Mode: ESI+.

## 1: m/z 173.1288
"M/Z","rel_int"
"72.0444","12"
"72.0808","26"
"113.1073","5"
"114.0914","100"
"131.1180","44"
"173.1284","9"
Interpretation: [M+H]+, C8H16N2O2, CC(=O)NCCCCNC(C)=O, N-(4-acetamidobutyl)acetamide [level 2] Stereochemistry is not determined. (Carboxylic acids and derivatives). Observed at 1.4 min.
Annotated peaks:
- 72.0444 C3H6NO+
- 72.0808 C4H10N+
- 113.1073 C6H13N2+ loss of C2H4O2
- 114.0914 C6H12NO+ (piece *CCCCNC(C)=O)
- 131.1180 C6H15N2O+ loss of C2H2O
- 173.1284 C8H17N2O2+ precursor

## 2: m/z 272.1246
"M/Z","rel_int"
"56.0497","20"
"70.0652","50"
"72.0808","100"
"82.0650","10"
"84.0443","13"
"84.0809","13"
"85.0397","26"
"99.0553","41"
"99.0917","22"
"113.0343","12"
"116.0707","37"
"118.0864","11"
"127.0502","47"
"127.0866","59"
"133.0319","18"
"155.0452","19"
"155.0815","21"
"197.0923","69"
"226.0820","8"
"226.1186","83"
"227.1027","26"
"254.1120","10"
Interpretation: Ion formula C11H18N3O5+; adduct and structure open. Observed at 1.4 min.
Annotated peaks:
- 56.0497 C3H6N+
- 70.0652 C4H8N+
- 72.0808 C4H10N+
- 82.0650 C5H8N+
- 84.0443 C4H6NO+
- 84.0809 C5H10N+
- 85.0397 C3H5N2O+
- 99.0553 C4H7N2O+
- 99.0917 C5H11N2+
- 113.0343 C4H5N2O2+
- 116.0707 C5H10NO2+
- 118.0864 C5H12NO2+
- 127.0502 C5H7N2O2+
- 127.0866 C6H11N2O+
- 155.0452 C6H7N2O3+
- 155.0815 C7H11N2O2+
- 197.0923 C9H13N2O3+ loss of C2H5NO2
- 226.0820 C9H12N3O4+ loss of C2H6O
- 226.1186 C10H16N3O3+ loss of CH2O2
- 227.1027 C10H15N2O4+ loss of CH3NO

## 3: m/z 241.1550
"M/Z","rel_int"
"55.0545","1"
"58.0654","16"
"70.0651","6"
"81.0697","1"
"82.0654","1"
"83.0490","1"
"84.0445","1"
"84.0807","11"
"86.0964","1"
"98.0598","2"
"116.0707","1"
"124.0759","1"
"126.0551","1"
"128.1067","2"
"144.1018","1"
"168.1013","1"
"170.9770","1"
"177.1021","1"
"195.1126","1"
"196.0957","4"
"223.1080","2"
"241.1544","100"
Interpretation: Tentative composition C12H21N2O3+. Observed at 1.4 min.
Structure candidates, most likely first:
- N,N-dimethyl-prolyl-proline, C[N+]1(C)CCCC1C(=O)N1CCCC1C(=O)O as [M]+ 21%
- CN1CCCC(C(=O)N2CCCC2C(=O)O)C1 as [M+H]+ 6%
- not listed 73%
Annotated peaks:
- 55.0545 C4H7+
- 58.0654 C3H8N+
- 70.0651 C4H8N+
- 81.0697 C6H9+
- 82.0654 C5H8N+
- 83.0490 C5H7O+
- 84.0445 C4H6NO+
- 84.0807 C5H10N+
- 86.0964 C5H12N+
- 98.0598 C5H8NO+
- 116.0707 C5H10NO2+
- 124.0759 C7H10NO+
- 126.0551 C6H8NO2+
- 128.1067 C7H14NO+
- 144.1018 C7H14NO2+ loss of C5H7NO
- 168.1013 C9H14NO2+ loss of C3H7NO
- 177.1021 C10H13N2O+ loss of C2H8O2
- 195.1126 C10H15N2O2+ loss of C2H6O
- 241.1544 C12H21N2O3+ precursor

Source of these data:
Source: Mus musculus
Acquired on: Q Exactive
Method: Q Exactive
Strain: C57BL/6J
Material: feces
Dataset: Hyperglycemic Gut Antibiotic Resilience
Tags: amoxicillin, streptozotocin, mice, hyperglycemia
